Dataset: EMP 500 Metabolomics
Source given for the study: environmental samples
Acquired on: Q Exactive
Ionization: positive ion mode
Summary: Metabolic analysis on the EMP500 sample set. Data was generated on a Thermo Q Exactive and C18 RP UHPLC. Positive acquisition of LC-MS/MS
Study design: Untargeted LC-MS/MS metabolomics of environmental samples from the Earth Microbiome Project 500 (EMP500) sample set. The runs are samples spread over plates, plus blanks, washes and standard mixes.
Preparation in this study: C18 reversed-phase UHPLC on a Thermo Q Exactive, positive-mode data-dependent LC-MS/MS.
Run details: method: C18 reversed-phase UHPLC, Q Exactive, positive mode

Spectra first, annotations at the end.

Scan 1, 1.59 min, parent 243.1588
ms2 = [(71.0494, 113, "C4H7O+"), (81.0700, 144, "C6H9+"), (85.0648, 256, "C5H9O+"), (95.0491, 371, "C6H7O+"), (95.0856, 98, "C7H11+"), (97.0648, 113, "C6H9O+"), (99.0441, 196, "C5H7O2+"), (99.0803, 141, "C6H11O+"), (107.0854, 267, "C8H11+"), (109.0648, 999, "C7H9O+"), (119.0854, 103, "C9H11+"), (123.0804, 176, "C8H11O+"), (125.0960, 249, "C8H13O+"), (143.1066, 257, "C8H15O2+"), (149.0962, 427, "C10H13O+"), (153.0912, 131, "C9H13O2+"), (161.0961, 108, "C11H13O+"), (167.1066, 337, "C10H15O2+"), (189.0908, 117), (207.1020, 109), (207.1380, 364, "C13H19O2+"), (225.1482, 96, "C13H21O3+")]
Scan 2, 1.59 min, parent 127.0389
ms2 = [(69.0338, 45, "C4H5O+"), (81.0337, 368, "C5H5O+"), (84.9598, 51), (109.0284, 999, "C6H5O2+"), (110.0317, 38), (127.0390, 119, "C6H7O3+ (precursor)")]
Scan 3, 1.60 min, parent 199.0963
ms2 = [(71.0494, 116, "C4H7O+"), (74.0967, 86), (85.0284, 104, "C4H5O2+"), (93.0698, 316, "C7H9+"), (95.0491, 895, "C6H7O+"), (97.0648, 251, "C6H9O+"), (99.0440, 411, "C5H7O2+"), (107.0855, 165, "C8H11+"), (111.0804, 471, "C7H11O+"), (117.0699, 94, "C9H9+"), (121.0647, 138, "C8H9O+"), (123.0804, 108, "C8H11O+"), (128.9507, 107), (135.0804, 597, "C9H11O+"), (139.0753, 338, "C8H11O2+"), (140.0467, 142, "C7H8O3+•"), (153.0911, 295, "C9H13O2+"), (163.0754, 496, "C10H11O2+"), (163.1116, 90), (181.0859, 999, "C10H13O3+"), (181.1208, 94), (199.0967, 136, "C10H15O4+ (precursor)")]
Scan 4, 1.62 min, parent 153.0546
ms2 = [(55.0547, 65, "C4H7+"), (56.9653, 32), (67.0546, 41, "C5H7+"), (69.0702, 121, "C5H9+"), (79.0544, 96, "C6H7+"), (81.0700, 77, "C6H9+"), (91.0544, 38), (93.0699, 174), (95.0491, 999, "C6H7O+"), (97.0646, 27), (107.0855, 174), (109.0648, 44, "C7H9O+"), (110.0363, 101, "C6H6O2+•"), (111.0442, 95, "C6H7O2+"), (111.0805, 95), (124.0840, 32), (125.0597, 325, "C7H9O2+"), (125.0961, 53), (135.0804, 118), (135.1167, 30), (139.0389, 81, "C7H7O3+"), (153.0547, 174, "C8H9O3+ (precursor)")]
Scan 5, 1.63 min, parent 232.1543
ms2 = [(72.0447, 317), (95.0492, 129, "C6H7O+"), (95.0857, 92, "C7H11+"), (97.0649, 86, "C6H9O+"), (99.0441, 122, "C5H7O2+"), (109.0646, 95, "C7H9O+"), (118.0498, 999), (119.0855, 114, "C9H11+"), (123.0806, 113, "C8H11O+"), (133.1011, 126, "C10H13+"), (137.0599, 154, "C8H9O2+"), (151.0758, 83, "C9H11O2+"), (151.1117, 84, "C10H15O+"), (154.1227, 97, "C9H16NO+"), (155.0703, 127, "C8H11O3+"), (169.0861, 106, "C9H13O3+"), (172.1331, 293, "C9H18NO2+"), (179.1068, 281, "C11H15O2+"), (187.0968, 86, "C9H15O4+"), (197.0811, 86), (197.1175, 150, "C11H17O3+"), (232.1549, 182, "C11H22NO4+ (precursor)")]

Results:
1 (243.1588): Ion formula C13H23O4+; adduct and structure open.
2 (127.0389): Ion formula C6H7O3+; adduct and structure open.
3 (199.0963): Ion formula C10H15O4+; adduct and structure open.
4 (153.0546): Ion formula C8H9O3+; adduct and structure open. Possibly formed in the source.
5 (232.1543): Ion formula C11H22NO4+; adduct and structure open.
